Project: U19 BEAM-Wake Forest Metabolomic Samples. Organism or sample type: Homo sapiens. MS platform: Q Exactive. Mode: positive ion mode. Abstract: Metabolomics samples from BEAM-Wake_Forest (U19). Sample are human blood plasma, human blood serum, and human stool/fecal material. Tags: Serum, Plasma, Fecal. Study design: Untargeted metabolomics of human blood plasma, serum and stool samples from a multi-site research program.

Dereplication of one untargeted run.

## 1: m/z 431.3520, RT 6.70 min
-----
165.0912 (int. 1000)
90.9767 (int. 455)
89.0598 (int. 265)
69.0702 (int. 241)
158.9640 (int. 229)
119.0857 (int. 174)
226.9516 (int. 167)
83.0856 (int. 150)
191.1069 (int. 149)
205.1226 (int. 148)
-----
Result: Ion formula C28H47O3+; adduct and structure open.
Peaks:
205.1226 C13H17O2+
191.1069 C12H15O2+
165.0912 C10H13O2+
119.0857 C9H11+
83.0856 C6H11+
69.0702 C5H9+

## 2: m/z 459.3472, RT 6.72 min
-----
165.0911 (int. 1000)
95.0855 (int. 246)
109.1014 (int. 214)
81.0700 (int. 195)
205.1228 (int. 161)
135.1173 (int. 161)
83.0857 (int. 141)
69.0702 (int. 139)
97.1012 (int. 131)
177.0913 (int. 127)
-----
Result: Ion C29H47O4+, likely [M+H]+ of C29H46O4; structure open. Likely class: Prenol lipids.
Peaks:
205.1228 C13H17O2+
177.0913 C11H13O2+
165.0911 C10H13O2+
135.1173 C10H15+
109.1014 C8H13+
97.1012 C7H13+
95.0855 C7H11+
83.0857 C6H11+
81.0700 C6H9+
69.0702 C5H9+
Ranked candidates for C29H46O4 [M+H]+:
CC(=CCCC(C)CCCC(C)CCCC1(C)CCc2c(C)c(O)c(C)c(C)c2O1)C(=O)O (in silico) 0.09
Cc1c(C)c2c(c(C=O)c1O)CCC(C)(C(=O)CCC(C)CCCC(C)CCCC(C)C)O2 0.07
Cc1c(C)c2c(c(C)c1OCCCCC(=O)O)CCC(C)(C=CCC(C)CCCC(C)C)O2 0.04
something else 0.80

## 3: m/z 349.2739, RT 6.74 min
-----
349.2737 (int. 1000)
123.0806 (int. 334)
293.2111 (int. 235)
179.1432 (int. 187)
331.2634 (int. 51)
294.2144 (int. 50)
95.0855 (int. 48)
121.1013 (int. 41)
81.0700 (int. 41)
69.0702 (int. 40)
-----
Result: Ion formula C22H37O3+; adduct and structure open.
Peaks:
349.2737 precursor
331.2634 C22H35O2+ (H2O lost)
293.2111 C18H29O3+ (C4H8 lost)
179.1432 C12H19O+
123.0806 C8H11O+
121.1013 C9H13+
95.0855 C7H11+
81.0700 C6H9+
69.0702 C5H9+

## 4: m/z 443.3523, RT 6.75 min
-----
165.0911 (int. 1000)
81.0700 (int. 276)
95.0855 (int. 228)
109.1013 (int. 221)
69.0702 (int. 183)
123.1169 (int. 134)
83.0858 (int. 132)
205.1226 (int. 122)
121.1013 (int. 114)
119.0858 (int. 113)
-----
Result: Ion formula C29H47O3+; adduct and structure open. Likely class: Prenol lipids.
Peaks:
205.1226 C13H17O2+
165.0911 C10H13O2+
123.1169 C9H15+
121.1013 C9H13+
119.0858 C9H11+
109.1013 C8H13+
95.0855 C7H11+
83.0858 C6H11+
81.0700 C6H9+
69.0702 C5H9+
Ranked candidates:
13'-carboxy-alpha-tocopherol, Cc1c(C)c2c(c(C)c1O)CCC(C)(CCCC(C)CCCC(C)CCCC(C)C(=O)O)O2 as [M+H-H2O]+ 0.09
CC(C=O)=CCCC(C)CCCC(C)CCCC1(C)CCc2c(C)c(O)c(C)c(C)c2O1 as [M+H]+ (in silico) 0.03
something else 0.88

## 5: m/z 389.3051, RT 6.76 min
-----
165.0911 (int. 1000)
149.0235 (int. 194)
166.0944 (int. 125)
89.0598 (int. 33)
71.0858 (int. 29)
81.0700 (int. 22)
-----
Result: Ion C25H41O3+, likely [M+H]+ of C25H40O3; structure open. Likely class: Benzopyrans.
Peaks:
165.0911 C10H13O2+
149.0235 C8H5O3+
Ranked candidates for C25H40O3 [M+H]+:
CC(=O)C(C)CCCC(C)CCCC1(C)CCc2c(C)c(O)c(C)c(C)c2O1 0.45
CCCCCCCCCCC1(C)CCc2c(C)c(OC(C)=O)c(C)c(C)c2O1 0.04
Cc1c(C)c2c(c(C)c1O)CCC(C)(CCCC(C)CCCC(C)CC=O)O2 (in silico) 0.03
something else 0.48

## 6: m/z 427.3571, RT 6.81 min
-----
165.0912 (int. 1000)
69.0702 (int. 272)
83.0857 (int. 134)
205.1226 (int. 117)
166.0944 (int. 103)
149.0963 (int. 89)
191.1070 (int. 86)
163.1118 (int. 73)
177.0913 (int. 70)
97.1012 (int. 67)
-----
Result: Ion formula C29H47O2+; adduct and structure open. Likely class: Prenol lipids.
Peaks:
205.1226 C13H17O2+
191.1070 C12H15O2+
177.0913 C11H13O2+
165.0912 C10H13O2+
163.1118 C11H15O+
149.0963 C10H13O+
97.1012 C7H13+
83.0857 C6H11+
69.0702 C5H9+

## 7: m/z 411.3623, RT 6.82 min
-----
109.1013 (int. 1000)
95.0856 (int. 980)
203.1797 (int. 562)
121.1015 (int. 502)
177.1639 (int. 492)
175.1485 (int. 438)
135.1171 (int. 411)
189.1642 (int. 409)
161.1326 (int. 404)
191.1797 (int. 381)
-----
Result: Ion formula C29H47O+; adduct and structure open. Likely class: Prenol lipids.
Peaks:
203.1797 C15H23+
191.1797 C14H23+
189.1642 C14H21+
177.1639 C13H21+
175.1485 C13H19+
161.1326 C12H17+
135.1171 C10H15+
121.1015 C9H13+
109.1013 C8H13+
95.0856 C7H11+

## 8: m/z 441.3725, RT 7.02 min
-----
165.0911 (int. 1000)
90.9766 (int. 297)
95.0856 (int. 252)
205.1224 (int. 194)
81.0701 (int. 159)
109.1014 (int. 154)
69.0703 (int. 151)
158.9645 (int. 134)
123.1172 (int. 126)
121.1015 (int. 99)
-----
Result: Ion formula C30H49O2+; adduct and structure open.
Peaks:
205.1224 C13H17O2+
165.0911 C10H13O2+
123.1172 C9H15+
121.1015 C9H13+
109.1014 C8H13+
95.0856 C7H11+
81.0701 C6H9+
69.0703 C5H9+

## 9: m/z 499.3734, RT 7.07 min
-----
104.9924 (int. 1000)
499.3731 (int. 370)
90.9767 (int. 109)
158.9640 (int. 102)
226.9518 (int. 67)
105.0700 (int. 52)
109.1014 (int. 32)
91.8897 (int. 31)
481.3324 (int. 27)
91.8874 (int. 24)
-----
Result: No annotation.

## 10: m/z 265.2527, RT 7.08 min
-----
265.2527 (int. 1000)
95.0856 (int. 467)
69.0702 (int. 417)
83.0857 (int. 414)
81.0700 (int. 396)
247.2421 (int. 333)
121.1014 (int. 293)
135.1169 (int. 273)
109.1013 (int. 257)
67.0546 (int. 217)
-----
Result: Ion formula C18H33O+; adduct and structure open. Likely class: Fatty Acyls.
Peaks:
265.2527 precursor
247.2421 C18H31+ (H2O lost)
135.1169 C10H15+
121.1014 C9H13+
109.1013 C8H13+
95.0856 C7H11+
83.0857 C6H11+
81.0700 C6H9+
69.0702 C5H9+
67.0546 C5H7+

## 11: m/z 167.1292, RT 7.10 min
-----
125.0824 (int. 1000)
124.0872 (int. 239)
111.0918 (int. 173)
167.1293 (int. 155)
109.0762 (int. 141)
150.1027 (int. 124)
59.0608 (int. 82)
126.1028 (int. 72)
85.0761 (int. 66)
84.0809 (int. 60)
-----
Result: Ion formula C8H15N4+; adduct and structure open.
Peaks:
167.1293 precursor
150.1027 C8H12N3+ (NH3 lost)
126.1028 C6H12N3+ (C2H3N lost)
125.0824 C5H9N4+ (C3H6 lost)
124.0872 C6H10N3+ (C2H5N lost)
111.0918 C6H11N2+ (C2H4N2 lost)
109.0762 C6H9N2+ (C2H6N2 lost)
85.0761 C4H9N2+ (C4H6N2 lost)
84.0809 C5H10N+ (C3H5N3 lost)
59.0608 C2H7N2+

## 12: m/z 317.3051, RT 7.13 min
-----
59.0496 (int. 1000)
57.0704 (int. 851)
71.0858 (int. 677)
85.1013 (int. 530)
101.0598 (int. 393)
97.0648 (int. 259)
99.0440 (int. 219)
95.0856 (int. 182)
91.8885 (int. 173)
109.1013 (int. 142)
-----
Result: Ion C19H41O3+, likely [M+H]+ of C19H40O3; structure open.
Peaks:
109.1013 C8H13+
101.0598 C5H9O2+
97.0648 C6H9O+
95.0856 C7H11+
85.1013 C6H13+
71.0858 C5H11+
59.0496 C3H7O+
57.0704 C4H9+

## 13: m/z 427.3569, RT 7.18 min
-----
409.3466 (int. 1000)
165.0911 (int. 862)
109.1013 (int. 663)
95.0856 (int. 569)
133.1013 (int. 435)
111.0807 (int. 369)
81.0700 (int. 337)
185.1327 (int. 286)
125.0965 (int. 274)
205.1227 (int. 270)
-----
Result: Ion formula C29H47O2+; adduct and structure open.
Peaks:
409.3466 C29H45O+ (H2O lost)
205.1227 C13H17O2+
185.1327 C14H17+
165.0911 C10H13O2+
133.1013 C10H13+
125.0965 C8H13O+
111.0807 C7H11O+
109.1013 C8H13+
95.0856 C7H11+
81.0700 C6H9+

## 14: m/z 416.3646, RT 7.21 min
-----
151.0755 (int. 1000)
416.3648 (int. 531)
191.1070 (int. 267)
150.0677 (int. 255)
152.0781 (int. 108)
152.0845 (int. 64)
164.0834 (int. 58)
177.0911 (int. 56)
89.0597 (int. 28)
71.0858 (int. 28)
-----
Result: Unassigned.

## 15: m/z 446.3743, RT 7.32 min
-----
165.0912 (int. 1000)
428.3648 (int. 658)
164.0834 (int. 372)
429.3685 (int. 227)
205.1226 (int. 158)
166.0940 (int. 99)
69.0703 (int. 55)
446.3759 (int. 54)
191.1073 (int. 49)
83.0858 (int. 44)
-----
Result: Formula C27H47N3O2 ([M+H]+), rings plus double bonds: 6. No structure assigned.
Peaks:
446.3759 precursor
428.3648 C27H46N3O+ (H2O lost)
205.1226 C13H17O2+
191.1073 C12H15O2+
165.0912 C10H13O2+
164.0834 C10H12O2+•
83.0858 C6H11+
69.0703 C5H9+

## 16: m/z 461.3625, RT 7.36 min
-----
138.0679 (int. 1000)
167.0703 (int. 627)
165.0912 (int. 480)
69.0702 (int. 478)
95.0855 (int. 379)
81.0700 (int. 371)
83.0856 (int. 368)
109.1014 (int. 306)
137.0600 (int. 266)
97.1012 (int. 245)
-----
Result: Ion formula probably C29H49O4+.
Peaks:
167.0703 C9H11O3+
165.0912 C10H13O2+
138.0679 C8H10O2+•
137.0600 C8H9O2+
109.1014 C8H13+
97.1012 C7H13+
95.0855 C7H11+
83.0856 C6H11+
81.0700 C6H9+
69.0702 C5H9+

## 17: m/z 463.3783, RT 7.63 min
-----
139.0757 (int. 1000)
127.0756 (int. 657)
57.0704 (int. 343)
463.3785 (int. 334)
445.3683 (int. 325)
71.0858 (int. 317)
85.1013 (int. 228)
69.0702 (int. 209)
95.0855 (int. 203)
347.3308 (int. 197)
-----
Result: Ion formula C29H51O4+; adduct and structure open.
Peaks:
463.3785 precursor
445.3683 C29H49O3+ (H2O lost)
347.3308 C24H43O+
139.0757 C8H11O2+
127.0756 C7H11O2+
95.0855 C7H11+
85.1013 C6H13+
71.0858 C5H11+
69.0702 C5H9+
57.0704 C4H9+

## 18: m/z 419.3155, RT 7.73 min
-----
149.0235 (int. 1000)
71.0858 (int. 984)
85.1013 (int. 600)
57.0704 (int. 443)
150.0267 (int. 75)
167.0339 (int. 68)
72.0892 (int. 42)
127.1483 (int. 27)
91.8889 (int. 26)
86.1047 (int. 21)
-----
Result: Precursor ion composition C26H43O4+; no structure assigned.
Peaks:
167.0339 C8H7O4+
149.0235 C8H5O3+
85.1013 C6H13+
71.0858 C5H11+
57.0704 C4H9+

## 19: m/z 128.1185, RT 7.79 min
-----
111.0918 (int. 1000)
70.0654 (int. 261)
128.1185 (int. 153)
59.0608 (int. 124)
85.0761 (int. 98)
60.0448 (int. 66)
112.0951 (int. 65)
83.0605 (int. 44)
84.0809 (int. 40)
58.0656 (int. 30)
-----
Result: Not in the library, but it fragments like 1-Methylhistamine (Cn1cnc(CCN)c1) offset by +2.0157 = +H2. That gives C6H13N3 ([M+H]+). The formula is firmer than the structure.
Peaks:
128.1185 precursor
111.0918 C6H11N2+ (NH3 lost)
84.0809 C5H10N+ (CH4N2 lost)
83.0605 C4H7N2+ (C2H7N lost)
70.0654 C4H8N+ (C2H6N2 lost)
58.0656 C3H8N+ (C3H6N2 lost)

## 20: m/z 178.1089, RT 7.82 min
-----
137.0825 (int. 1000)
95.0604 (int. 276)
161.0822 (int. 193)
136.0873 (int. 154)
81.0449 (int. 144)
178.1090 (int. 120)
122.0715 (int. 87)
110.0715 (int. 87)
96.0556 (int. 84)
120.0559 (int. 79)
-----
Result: Ion formula C8H12N5+; adduct and structure open.
Peaks:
178.1090 precursor
161.0822 C8H9N4+ (NH3 lost)
137.0825 C6H9N4+ (C2H3N lost)
136.0873 C7H10N3+ (CH2N2 lost)
122.0715 C6H8N3+ (C2H4N2 lost)
120.0559 C6H6N3+ (C2H6N2 lost)
110.0715 C5H8N3+ (C3H4N2 lost)
96.0556 C4H6N3+ (C4H6N2 lost)
95.0604 C5H7N2+ (C3H5N3 lost)
81.0449 C4H5N2+ (C4H7N3 lost)

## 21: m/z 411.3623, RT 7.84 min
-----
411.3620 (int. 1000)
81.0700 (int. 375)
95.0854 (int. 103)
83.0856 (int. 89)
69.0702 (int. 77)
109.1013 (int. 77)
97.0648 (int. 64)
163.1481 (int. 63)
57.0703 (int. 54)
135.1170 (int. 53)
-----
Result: Ion formula C29H47O+; adduct and structure open. Likely class: Steroids and steroid derivatives.
Peaks:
411.3620 precursor
163.1481 C12H19+
135.1170 C10H15+
109.1013 C8H13+
97.0648 C6H9O+
95.0854 C7H11+
83.0856 C6H11+
81.0700 C6H9+
69.0702 C5H9+
57.0703 C4H9+

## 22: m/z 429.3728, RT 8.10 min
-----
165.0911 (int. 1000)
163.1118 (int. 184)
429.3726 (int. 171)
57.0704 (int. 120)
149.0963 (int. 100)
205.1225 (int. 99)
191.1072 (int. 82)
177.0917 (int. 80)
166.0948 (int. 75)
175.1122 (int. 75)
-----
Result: Ion formula C29H49O2+; adduct and structure open. Likely class: Prenol lipids.
Peaks:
429.3726 precursor
205.1225 C13H17O2+
191.1072 C12H15O2+
177.0917 C11H13O2+
175.1122 C12H15O+
165.0911 C10H13O2+
163.1118 C11H15O+
149.0963 C10H13O+
57.0704 C4H9+

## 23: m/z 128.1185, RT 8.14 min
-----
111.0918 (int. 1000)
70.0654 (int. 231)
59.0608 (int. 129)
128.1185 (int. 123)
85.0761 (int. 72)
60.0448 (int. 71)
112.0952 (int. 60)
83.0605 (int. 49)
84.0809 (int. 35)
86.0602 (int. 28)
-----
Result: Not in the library, but it fragments like 1-Methylhistamine (Cn1cnc(CCN)c1) offset by +2.0157 = +H2. That gives C6H13N3 ([M+H]+). The formula is firmer than the structure.
Peaks:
128.1185 precursor
111.0918 C6H11N2+ (NH3 lost)
84.0809 C5H10N+ (CH4N2 lost)
83.0605 C4H7N2+ (C2H7N lost)
70.0654 C4H8N+ (C2H6N2 lost)

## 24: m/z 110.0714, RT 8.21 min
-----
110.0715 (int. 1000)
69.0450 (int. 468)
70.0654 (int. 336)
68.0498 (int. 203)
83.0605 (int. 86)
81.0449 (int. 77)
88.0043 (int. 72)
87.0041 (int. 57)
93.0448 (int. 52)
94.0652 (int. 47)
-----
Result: Ion formula C5H8N3+; adduct and structure open.
Peaks:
110.0715 precursor
93.0448 C5H5N2+ (NH3 lost)
83.0605 C4H7N2+ (HCN lost)
81.0449 C4H5N2+ (CH3N lost)
70.0654 C4H8N+ (CN2 lost)
69.0450 C3H5N2+ (C2H3N lost)
68.0498 C4H6N+ (CH2N2 lost)

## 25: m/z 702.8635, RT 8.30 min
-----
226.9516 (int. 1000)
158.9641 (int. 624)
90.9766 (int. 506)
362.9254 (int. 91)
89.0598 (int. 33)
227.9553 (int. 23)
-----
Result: No confident match or formula.

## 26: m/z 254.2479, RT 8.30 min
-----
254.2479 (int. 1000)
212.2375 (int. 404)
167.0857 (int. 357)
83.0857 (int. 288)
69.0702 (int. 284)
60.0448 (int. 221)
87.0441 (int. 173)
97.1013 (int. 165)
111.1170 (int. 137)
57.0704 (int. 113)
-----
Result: Ion formula C16H32NO+; adduct and structure open.
Peaks:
254.2479 precursor
212.2375 C14H30N+ (C2H2O lost)
111.1170 C8H15+
97.1013 C7H13+
83.0857 C6H11+
69.0702 C5H9+
60.0448 C2H6NO+
57.0704 C4H9+
Ranked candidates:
N-(3-hydroxytetradecan-2-yl)acetamide, CCCCCCCCCCCC(O)C(C)NC(C)=O as [M+H-H2O]+ 0.20
N-[(Z)-tetradec-9-enyl]acetamide, CCCCC=CCCCCCCCCNC(C)=O as [M+H]+ 0.06
something else 0.74

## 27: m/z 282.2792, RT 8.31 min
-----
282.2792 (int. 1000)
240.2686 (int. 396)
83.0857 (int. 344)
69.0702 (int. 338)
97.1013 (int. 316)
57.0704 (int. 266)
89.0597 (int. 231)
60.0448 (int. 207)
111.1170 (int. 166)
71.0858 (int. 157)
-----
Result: Ion formula C18H36NO+; adduct and structure open.
Peaks:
282.2792 precursor
240.2686 C16H34N+ (C2H2O lost)
111.1170 C8H15+
97.1013 C7H13+
83.0857 C6H11+
71.0858 C5H11+
69.0702 C5H9+
60.0448 C2H6NO+
57.0704 C4H9+
Ranked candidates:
N-[(E)-hexadec-2-enyl]acetamide, CCCCCCCCCCCCCC=CCNC(C)=O as [M+H]+ 0.44
N-[(2S,3R)-3-hydroxyhexadecan-2-yl]acetamide, CCCCCCCCCCCCCC(O)C(C)NC(C)=O as [M+H-H2O]+ 0.08
something else 0.48

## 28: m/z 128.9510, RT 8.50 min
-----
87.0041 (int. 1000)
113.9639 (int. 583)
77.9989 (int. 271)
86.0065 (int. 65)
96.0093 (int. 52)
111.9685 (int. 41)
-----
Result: No annotation.

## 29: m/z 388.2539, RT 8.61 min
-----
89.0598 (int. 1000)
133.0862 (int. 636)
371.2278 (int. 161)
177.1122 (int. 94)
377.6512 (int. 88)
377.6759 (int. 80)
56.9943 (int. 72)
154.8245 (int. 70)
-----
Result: Octaethylene glycol, OCCOCCOCCOCCOCCOCCOCCOCCO or a close isomer (C16H34O9, [M+NH4]+). Likely class: Organooxygen compounds.
Peaks:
371.2278 C16H35O9+ (NH3 lost)
177.1122 C8H17O4+
133.0862 C6H13O3+
89.0598 C4H9O2+
Ranked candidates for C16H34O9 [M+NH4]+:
Octaethylene glycol, OCCOCCOCCOCCOCCOCCOCCOCCO 0.44
something else 0.56
